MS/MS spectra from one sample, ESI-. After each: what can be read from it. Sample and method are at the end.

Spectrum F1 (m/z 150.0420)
59.9575; 3
66.0094; 45
90.0092; 4 (C4N3- (CH4N2O lost))
107.0358; 7 (C4H3N4- (HNCO lost))
108.0201; 7 (C4H2N3O- (CH2N2 lost))
126.0305; 20
133.0151; 100
150.0417; 26 (C5H4N5O- (precursor))
-> [M-H]-, C5H5N5O, c1(N)nc2nc[nH]c2c(=O)[nH]1, guanine [level 2]. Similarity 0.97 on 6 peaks. RT 212 s. Energy setting: 35.

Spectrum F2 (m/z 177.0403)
59.0134; 19 (C2H3O2-)
87.0085; 100 (C3H3O3- (C3H6O3 lost))
98.0951; 7
167.8011; 8
-> Ion C6H9O6-, likely [M-H]- of C6H10O6; structure open. RT 220 s. Energy setting: 35.
Possible structures for C6H10O6 [M-H]- (probability): 2-keto-3-deoxy-d-gluconic acid, O=C(O)C(=O)CC(O)C(O)CO 0.32; Glucosone, O=CC(=O)C(O)C(O)C(O)CO 0.19; 1,2,4,5,6-pentahydroxyhex-1-en-3-one, O=C(C(O)=CO)C(O)C(O)CO 0.04; not listed 0.45

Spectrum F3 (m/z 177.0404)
57.0341; 9 (C3H5O-)
59.0134; 19 (C2H3O2-)
87.0084; 100 (C3H3O3- (C3H6O3 lost))
142.9590; 8
-> The ion is C6H9O6-. RT 210 s. Energy setting: 35.

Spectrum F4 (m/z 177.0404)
57.0342; 11 (C3H5O-)
59.0134; 17 (C2H3O2- acetate or sugar cross-ring ion)
73.0289; 8 (C3H5O2-)
82.9502; 7
87.0084; 100 (C3H3O3- (C3H6O3 lost))
129.0185; 7 (C5H5O4- (CH4O2 lost))
-> Putatively 2-keto-3-deoxy-d-gluconic acid (C6H10O6, [M-H]-): C(O)(CC(=O)C(=O)O)C(O)CO. Compound class: Organic acids and derivatives > Keto acids and derivatives. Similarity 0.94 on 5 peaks. RT 199 s. Energy setting: 35.

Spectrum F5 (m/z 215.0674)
58.9727; 8
61.9976; 9
70.0295; 9 (C3H4NO-)
82.0295; 78 (C4H4NO-)
84.0450; 8 (C4H6NO-)
85.0403; 18 (C3H5N2O-)
107.9256; 7
112.0394; 8 (C5H6NO2-)
113.0350; 14 (C4H5N2O2-)
113.0713; 13 (C5H9N2O-)
128.0349; 18 (C5H6NO3- (C3H5NO2 lost))
141.0664; 86 (C6H9N2O2- (C2H2O3 lost))
153.0665; 64 (C7H9N2O2- (CH2O3 lost))
171.0772; 11 (C7H11N2O3- (CO2 lost))
185.0564; 100 (C7H9N2O4- (CH2O lost))
215.0660; 14 (C8H11N2O5- (precursor))
-> The ion is C8H11N2O5-. RT 200 s. Energy setting: 35.

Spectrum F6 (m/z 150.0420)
55.0720; 1
64.9889; 2
66.0094; 51
78.0092; 5 (C3N3- (C2H4N2O lost))
90.0092; 4 (C4N3- (CH4N2O lost))
91.1064; 1
107.0359; 8 (C4H3N4- (HNCO lost))
108.0199; 11 (C4H2N3O- (CH2N2 lost))
126.0305; 17
127.8286; 1
133.0151; 100
150.0416; 26 (C5H4N5O- (precursor))
-> C5H5N5O, seen as [M-H]-. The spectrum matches guanine, n1c[nH]c2c(=O)[nH]c(N)nc12 (MSI level 2). (Organoheterocyclic compounds / Imidazopyrimidines). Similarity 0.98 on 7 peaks. RT 216 s. Energy setting: 35.

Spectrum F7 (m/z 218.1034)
71.0498; 30 (C4H7O-)
75.0939; 15
79.1007; 13
88.0400; 100 (C3H6NO2-)
146.0815; 37 (C6H12NO3- (C3H4O2 lost))
-> The ion is C9H16NO5-. RT 204 s. Energy setting: 35.

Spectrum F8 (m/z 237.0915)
59.0133; 7 (C2H3O2-)
62.9799; 5
79.9569; 73
125.0384; 5 (C2H9N2O2S-)
237.0910; 100 (C8H17N2O4S- (precursor))
-> Ion C8H17N2O4S-, likely [M-H]- of C8H18N2O4S; structure open. RT 228 s. Energy setting: 35.
Possible structures for C8H18N2O4S [M-H]- (probability): 4-(2-Hydroxyethyl)-1-piperazineethanesulfonic acid, O=S(=O)(O)CCN1CCN(CCO)CC1 0.26; Valiltramiprosate, CC(C)C(N)C(=O)NCCCS(=O)(=O)O 0.04; not listed 0.70

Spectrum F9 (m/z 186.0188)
110.8983; 13
133.0150; 71
141.1608; 9
150.0416; 100 (C5H4N5O- (HCl lost))
168.0648; 11
-> The ion is C5H5ClN5O-. RT 218 s. Energy setting: 35.
Possible structures for C5H5N5O [M+Cl]- (probability): guanine, Nc1nc(O)c2[nH]cnc2n1 0.35; not listed 0.65

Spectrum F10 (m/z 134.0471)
80.9546; 19
92.0250; 26 (C4H2N3- (CH2N2 lost))
99.9254; 18
107.0357; 59 (C4H3N4- (HCN lost))
130.9926; 17
134.0466; 100 (C5H4N5- (precursor))
-> Ion C5H4N5-, likely [M-H]- of C5H5N5; structure open. RT 223 s. Energy setting: 35.
Possible structures for C5H5N5 [M-H]- (probability): Adenine, Nc1nc[nH]c2ncnc1-2 0.32; not listed 0.68

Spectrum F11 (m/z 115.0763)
59.0135; 28 (C2H3O2- (C4H8 lost))
71.0135; 100 (C3H3O2- (C3H8 lost))
115.0758; 41 (C6H11O2- (precursor))
-> Ion C6H11O2-, likely [M-H]- of C6H12O2; structure open. RT 194 s. Energy setting: 35.
Possible structures for C6H12O2 [M-H]- (probability): 4-Methylvaleric acid, CC(C)CCC(=O)O 0.26; 2-ethylbutyric acid, CCC(CC)C(=O)O 0.19; hexanoate, CCCCCC(=O)O 0.06; 2-Methylvaleric Acid, CCCC(C)C(=O)O 0.03; not listed 0.46

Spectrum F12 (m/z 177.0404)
57.0342; 6 (C3H5O-)
59.0133; 18 (C2H3O2- acetate or sugar cross-ring ion)
66.9319; 6
73.0291; 6 (C3H5O2-)
87.0084; 100 (C3H3O3- (C3H6O3 lost))
99.9981; 7
129.0188; 8 (C5H5O4- (CH4O2 lost))
-> [M-H]- of 2-keto-3-deoxy-d-gluconic acid (C6H10O6); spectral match. O=C(O)C(=O)CC(O)C(O)CO. Class: Organic acids and derivatives > Keto acids and derivatives. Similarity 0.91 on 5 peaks. RT 226 s. Energy setting: 35.

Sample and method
Sample origin: Vibrio cholerae
Instrument: Thermo Fusion Orbitrap
Strain: N16961 background
Material: bacterial cells
Method: hilic neg
Run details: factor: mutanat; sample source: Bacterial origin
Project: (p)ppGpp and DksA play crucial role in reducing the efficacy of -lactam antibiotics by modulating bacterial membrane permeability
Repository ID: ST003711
